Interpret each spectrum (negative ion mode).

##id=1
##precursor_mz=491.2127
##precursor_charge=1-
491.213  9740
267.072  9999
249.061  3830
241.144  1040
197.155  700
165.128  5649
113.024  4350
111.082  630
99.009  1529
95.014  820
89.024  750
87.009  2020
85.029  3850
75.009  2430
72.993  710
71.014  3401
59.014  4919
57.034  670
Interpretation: Ion formula C22H35O12-; adduct and structure open. Confidence 1.00. Collision energy 27.5.
Peak formulas, by exact mass: 57.034 C3H5O-; 59.014 C2H3O2-; 71.014 C3H3O2-; 72.993 C2HO3-; 75.009 C2H3O3-; 85.029 C4H5O2-; 87.009 C3H3O3-; 89.024 C3H5O3-; 95.014 C5H3O2-; 99.009 C4H3O3-; 111.082 C7H11O-; 113.024 C5H5O3-; 165.128 C11H17O-; 197.155 C12H21O2-; 241.144 C13H21O4-; 249.061 C9H13O8-; 267.072 C9H15O9-; 491.213 C22H35O12- precursor

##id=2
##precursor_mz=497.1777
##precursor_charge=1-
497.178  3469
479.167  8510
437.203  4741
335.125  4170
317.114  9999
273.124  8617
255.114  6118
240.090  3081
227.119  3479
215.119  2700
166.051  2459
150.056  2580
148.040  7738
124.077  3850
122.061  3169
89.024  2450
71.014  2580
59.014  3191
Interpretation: Likely formula C22H30N2O11 ([M-H]-, ion C22H29N2O11-). Confidence 0.79. Collision energy 27.5.
Peak formulas, by exact mass: 59.014 C2H3O2-; 71.014 C3H3O2-; 89.024 C3H5O3-; 122.061 C7H8NO-; 124.077 C7H10NO-; 148.040 C8H6NO2-; 150.056 C8H8NO2-; 166.051 C8H8NO3-; 215.119 C13H15N2O-; 227.119 C14H15N2O-; 240.090 C14H12N2O2-•; 255.114 C15H15N2O2-; 273.124 C15H17N2O3-; 317.114 C16H17N2O5-; 335.125 C16H19N2O6-; 479.167 C22H27N2O10- loss of H2O; 497.178 C22H29N2O11- precursor

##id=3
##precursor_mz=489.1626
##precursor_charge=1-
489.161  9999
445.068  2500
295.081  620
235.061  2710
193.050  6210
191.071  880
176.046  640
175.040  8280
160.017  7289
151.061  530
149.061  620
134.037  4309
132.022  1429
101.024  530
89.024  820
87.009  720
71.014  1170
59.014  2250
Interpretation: Likely formula C21H30O13 ([M-H]-, ion C21H29O13-). Confidence 0.99. Collision energy 27.5.
Peak formulas, by exact mass: 59.014 C2H3O2-; 71.014 C3H3O2-; 87.009 C3H3O3-; 89.024 C3H5O3-; 101.024 C4H5O3-; 134.037 C8H6O2-•; 149.061 C9H9O2-; 151.061 C5H11O5-; 175.040 C10H7O3-; 191.071 C11H11O3-; 193.050 C10H9O4-; 235.061 C12H11O5-; 489.161 C21H29O13- precursor
Candidates for C21H30O13 [M-H]-, with the chance of each: COc1cc(C=CC(=O)OCC2OC(OCC(O)C(O)C(O)CO)C(O)C(O)C2O)ccc1O (in silico) 11%; none of these 89%

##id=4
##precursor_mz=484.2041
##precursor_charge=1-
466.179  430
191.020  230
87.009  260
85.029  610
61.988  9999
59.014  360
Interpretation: Level 4: C19H34NO13-. Collision energy 27.5.
Peak formulas, by exact mass: 85.029 C4H5O2-

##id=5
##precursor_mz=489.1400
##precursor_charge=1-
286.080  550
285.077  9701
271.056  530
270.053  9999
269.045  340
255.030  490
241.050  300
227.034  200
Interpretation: Likely formula C24H26O11 ([M-H]-, ion C24H25O11-). Confidence 0.99. Collision energy 27.5.
Peak formulas, by exact mass: 270.053 C15H10O5-•; 285.077 C16H13O5-

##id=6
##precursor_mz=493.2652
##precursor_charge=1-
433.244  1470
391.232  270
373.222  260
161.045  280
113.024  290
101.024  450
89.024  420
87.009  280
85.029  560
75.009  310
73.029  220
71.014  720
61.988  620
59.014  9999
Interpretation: Ion formula C23H41O11-; adduct and structure open. Confidence 0.99. Collision energy 27.5.
Peak formulas, by exact mass: 59.014 C2H3O2-; 71.014 C3H3O2-; 85.029 C4H5O2-; 89.024 C3H5O3-; 101.024 C4H5O3-; 433.244 C21H37O9- loss of C2H4O2

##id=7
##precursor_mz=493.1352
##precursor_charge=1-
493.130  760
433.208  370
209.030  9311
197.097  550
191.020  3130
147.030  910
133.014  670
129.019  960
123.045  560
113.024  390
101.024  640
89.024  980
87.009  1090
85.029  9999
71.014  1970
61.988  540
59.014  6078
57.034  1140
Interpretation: Likely formula C23H26O12 ([M-H]-, ion C23H25O12-). Confidence 0.96. Collision energy 27.5.
Peak formulas, by exact mass: 57.034 C3H5O-; 59.014 C2H3O2-; 71.014 C3H3O2-; 85.029 C4H5O2-; 87.009 C3H3O3-; 89.024 C3H5O3-; 101.024 C4H5O3-; 123.045 C7H7O2-; 129.019 C5H5O4-; 133.014 C4H5O5-; 147.030 C5H7O5-; 191.020 C6H7O7-; 197.097 C14H13O-; 209.030 C6H9O8-

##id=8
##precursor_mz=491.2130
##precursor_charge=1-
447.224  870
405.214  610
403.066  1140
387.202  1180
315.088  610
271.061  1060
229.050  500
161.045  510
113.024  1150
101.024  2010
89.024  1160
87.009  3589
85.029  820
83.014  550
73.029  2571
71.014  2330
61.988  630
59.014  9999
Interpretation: Likely formula C22H36O12 ([M-H]-, ion C22H35O12-). Likely class: Prenol lipids. Confidence 0.91. Collision energy 27.5.
Peak formulas, by exact mass: 59.014 C2H3O2-; 71.014 C3H3O2-; 73.029 C3H5O2-; 83.014 C4H3O2-; 85.029 C4H5O2-; 87.009 C3H3O3-; 89.024 C3H5O3-; 101.024 C4H5O3-; 113.024 C5H5O3-; 161.045 C6H9O5-; 229.050 C13H9O4-; 387.202 C19H31O8-; 405.214 C19H33O9- loss of C3H2O3; 447.224 C21H35O10- loss of CO2

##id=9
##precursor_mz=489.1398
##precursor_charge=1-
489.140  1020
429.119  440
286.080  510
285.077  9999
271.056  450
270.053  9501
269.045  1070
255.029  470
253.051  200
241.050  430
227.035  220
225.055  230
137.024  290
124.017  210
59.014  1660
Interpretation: Likely formula C24H26O11 ([M-H]-, ion C24H25O11-). Confidence 0.98. Collision energy 27.5.
Peak formulas, by exact mass: 59.014 C2H3O2-; 241.050 C14H9O4-; 269.045 C15H9O5-; 270.053 C15H10O5-•; 285.077 C16H13O5-; 429.119 C22H21O9- loss of C2H4O2; 489.140 C24H25O11- precursor

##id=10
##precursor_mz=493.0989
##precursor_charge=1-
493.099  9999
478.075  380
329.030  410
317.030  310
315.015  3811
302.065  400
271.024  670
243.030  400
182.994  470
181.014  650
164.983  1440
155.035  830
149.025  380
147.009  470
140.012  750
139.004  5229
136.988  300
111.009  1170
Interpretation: Likely formula C22H22O13 ([M-H]-, ion C22H21O13-). Confidence 0.99. Collision energy 27.5.
Peak formulas, by exact mass: 111.009 C5H3O3-; 140.012 C6H4O4-•; 149.025 C8H5O3-; 155.035 C7H7O4-; 181.014 C8H5O5-; 243.030 C13H7O5-; 317.030 C15H9O8-; 329.030 C16H9O8-; 493.099 C22H21O13- precursor

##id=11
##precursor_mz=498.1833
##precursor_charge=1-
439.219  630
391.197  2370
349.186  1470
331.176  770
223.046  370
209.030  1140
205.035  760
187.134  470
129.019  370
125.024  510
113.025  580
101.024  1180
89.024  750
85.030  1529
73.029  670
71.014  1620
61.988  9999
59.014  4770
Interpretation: Formula only (level 4): ion C19H32NO14-; adduct uncertain. Collision energy 27.5.
Peak formulas, by exact mass: 59.014 C2H3O2-; 71.014 C3H3O2-; 73.029 C3H5O2-; 85.030 C4H5O2-; 89.024 C3H5O3-; 101.024 C4H5O3-; 113.025 C5H5O3-; 125.024 C6H5O3-; 187.134 C10H19O3-; 205.035 C7H9O7-; 209.030 C6H9O8-; 331.176 C16H27O7-; 349.186 C16H29O8-; 391.197 C18H31O9-

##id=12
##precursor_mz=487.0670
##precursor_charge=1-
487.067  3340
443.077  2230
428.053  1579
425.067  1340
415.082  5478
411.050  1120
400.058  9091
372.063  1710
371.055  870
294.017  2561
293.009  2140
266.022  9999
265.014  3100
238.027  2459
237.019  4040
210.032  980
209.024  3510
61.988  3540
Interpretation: Best ion formula, uncertain: C26H15O10-. Confidence 0.83. Collision energy 27.5.
Peak formulas, by exact mass: 372.063 C22H12O6-•; 400.058 C23H12O7-•; 415.082 C24H15O7- loss of C2O3; 425.067 C25H13O7- loss of CH2O3; 443.077 C25H15O8- loss of CO2; 487.067 C26H15O10- precursor

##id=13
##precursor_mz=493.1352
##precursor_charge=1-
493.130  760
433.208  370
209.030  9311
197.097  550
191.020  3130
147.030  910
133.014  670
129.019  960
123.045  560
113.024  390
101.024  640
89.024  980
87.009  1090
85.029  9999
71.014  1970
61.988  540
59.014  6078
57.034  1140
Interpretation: Likely formula C23H26O12 ([M-H]-, ion C23H25O12-). Confidence 0.96. Collision energy 27.5.
Peak formulas, by exact mass: 57.034 C3H5O-; 59.014 C2H3O2-; 71.014 C3H3O2-; 85.029 C4H5O2-; 87.009 C3H3O3-; 89.024 C3H5O3-; 101.024 C4H5O3-; 123.045 C7H7O2-; 129.019 C5H5O4-; 133.014 C4H5O5-; 147.030 C5H7O5-; 191.020 C6H7O7-; 197.097 C14H13O-; 209.030 C6H9O8-

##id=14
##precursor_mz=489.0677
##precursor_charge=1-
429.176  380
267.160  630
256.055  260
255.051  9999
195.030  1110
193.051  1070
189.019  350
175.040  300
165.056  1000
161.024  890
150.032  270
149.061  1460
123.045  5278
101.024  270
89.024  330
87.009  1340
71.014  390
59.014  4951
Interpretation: Best ion formula, uncertain: C22H17O13-. Confidence 0.69. Collision energy 27.5.
Peak formulas, by exact mass: 59.014 C2H3O2-; 87.009 C3H3O3-; 123.045 C7H7O2-; 149.061 C9H9O2-; 161.024 C9H5O3-; 165.056 C9H9O3-; 193.051 C10H9O4-; 195.030 C9H7O5-; 255.051 C11H11O7-

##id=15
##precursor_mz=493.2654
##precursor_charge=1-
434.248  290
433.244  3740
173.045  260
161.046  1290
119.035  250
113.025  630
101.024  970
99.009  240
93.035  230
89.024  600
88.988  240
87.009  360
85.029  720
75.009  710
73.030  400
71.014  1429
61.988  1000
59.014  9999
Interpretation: Ion formula C23H41O11-; adduct and structure open. Confidence 0.99. Collision energy 27.5.
Peak formulas, by exact mass: 59.014 C2H3O2-; 71.014 C3H3O2-; 73.030 C3H5O2-; 75.009 C2H3O3-; 85.029 C4H5O2-; 89.024 C3H5O3-; 101.024 C4H5O3-; 113.025 C5H5O3-; 161.046 C6H9O5-; 433.244 C21H37O9- loss of C2H4O2

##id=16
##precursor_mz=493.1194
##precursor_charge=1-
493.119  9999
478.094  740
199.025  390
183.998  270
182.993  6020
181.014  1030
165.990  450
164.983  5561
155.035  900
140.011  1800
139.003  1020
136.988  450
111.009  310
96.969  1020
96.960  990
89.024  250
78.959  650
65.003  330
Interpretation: Likely formula C19H26O15 ([M-H]-, ion C19H25O15-). Confidence 0.99. Collision energy 27.5.
Peak formulas, by exact mass: 65.003 C4HO-; 89.024 C3H5O3-; 111.009 C5H3O3-; 140.011 C6H4O4-•; 155.035 C7H7O4-; 181.014 C8H5O5-; 199.025 C8H7O6-; 493.119 C19H25O15- precursor

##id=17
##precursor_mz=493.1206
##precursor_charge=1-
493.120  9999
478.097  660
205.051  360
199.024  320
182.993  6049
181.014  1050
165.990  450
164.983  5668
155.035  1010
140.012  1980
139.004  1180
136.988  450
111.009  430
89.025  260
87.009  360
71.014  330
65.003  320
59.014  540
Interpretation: Likely formula C19H26O15 ([M-H]-, ion C19H25O15-). Confidence 0.99. Collision energy 27.5.
Peak formulas, by exact mass: 59.014 C2H3O2-; 65.003 C4HO-; 71.014 C3H3O2-; 87.009 C3H3O3-; 89.025 C3H5O3-; 111.009 C5H3O3-; 140.012 C6H4O4-•; 155.035 C7H7O4-; 181.014 C8H5O5-; 199.024 C8H7O6-; 205.051 C11H9O4-; 478.097 C18H22O15-•; 493.120 C19H25O15- precursor

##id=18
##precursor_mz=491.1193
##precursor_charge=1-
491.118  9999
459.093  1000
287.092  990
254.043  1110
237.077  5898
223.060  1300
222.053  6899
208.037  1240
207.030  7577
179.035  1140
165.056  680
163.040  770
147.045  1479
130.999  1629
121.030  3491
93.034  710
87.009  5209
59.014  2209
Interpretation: Likely formula C23H24O12 ([M-H]-, ion C23H23O12-). Confidence 0.98. Collision energy 27.5.
Peak formulas, by exact mass: 59.014 C2H3O2-; 87.009 C3H3O3-; 93.034 C6H5O-; 121.030 C7H5O2-; 130.999 C4H3O5-; 147.045 C9H7O2-; 163.040 C9H7O3-; 165.056 C9H9O3-; 179.035 C9H7O4-; 207.030 C10H7O5-; 222.053 C11H10O5-•; 237.077 C12H13O5-; 254.043 C11H10O7-•; 287.092 C16H15O5-; 459.093 C22H19O11- loss of CH4O; 491.118 C23H23O12- precursor

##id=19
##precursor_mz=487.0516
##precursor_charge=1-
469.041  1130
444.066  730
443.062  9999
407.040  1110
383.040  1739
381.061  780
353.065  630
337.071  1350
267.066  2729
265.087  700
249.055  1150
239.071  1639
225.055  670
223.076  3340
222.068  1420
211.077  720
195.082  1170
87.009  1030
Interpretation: Likely formula C22H16O13 ([M-H]-, ion C22H15O13-). Confidence 0.97. Collision energy 27.5.
Peak formulas, by exact mass: 87.009 C3H3O3-; 195.082 C14H11O-; 211.077 C14H11O2-; 222.068 C15H10O2-•; 223.076 C15H11O2-; 239.071 C15H11O3-; 337.071 C19H13O6-; 383.040 C19H11O9-; 443.062 C21H15O11- loss of CO2; 469.041 C22H13O12- loss of H2O

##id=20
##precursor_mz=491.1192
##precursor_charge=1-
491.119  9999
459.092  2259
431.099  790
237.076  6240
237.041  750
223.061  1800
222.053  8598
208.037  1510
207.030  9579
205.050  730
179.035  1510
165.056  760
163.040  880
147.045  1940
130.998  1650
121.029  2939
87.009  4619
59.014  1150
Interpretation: Likely formula C23H24O12 ([M-H]-, ion C23H23O12-). Confidence 0.98. Collision energy 27.5.
Peak formulas, by exact mass: 59.014 C2H3O2-; 87.009 C3H3O3-; 121.029 C7H5O2-; 130.998 C4H3O5-; 147.045 C9H7O2-; 163.040 C9H7O3-; 165.056 C9H9O3-; 179.035 C9H7O4-; 205.050 C11H9O4-; 207.030 C10H7O5-; 222.053 C11H10O5-•; 223.061 C11H11O5-; 237.041 C11H9O6-; 237.076 C12H13O5-; 431.099 C21H19O10- loss of C2H4O2; 491.119 C23H23O12- precursor
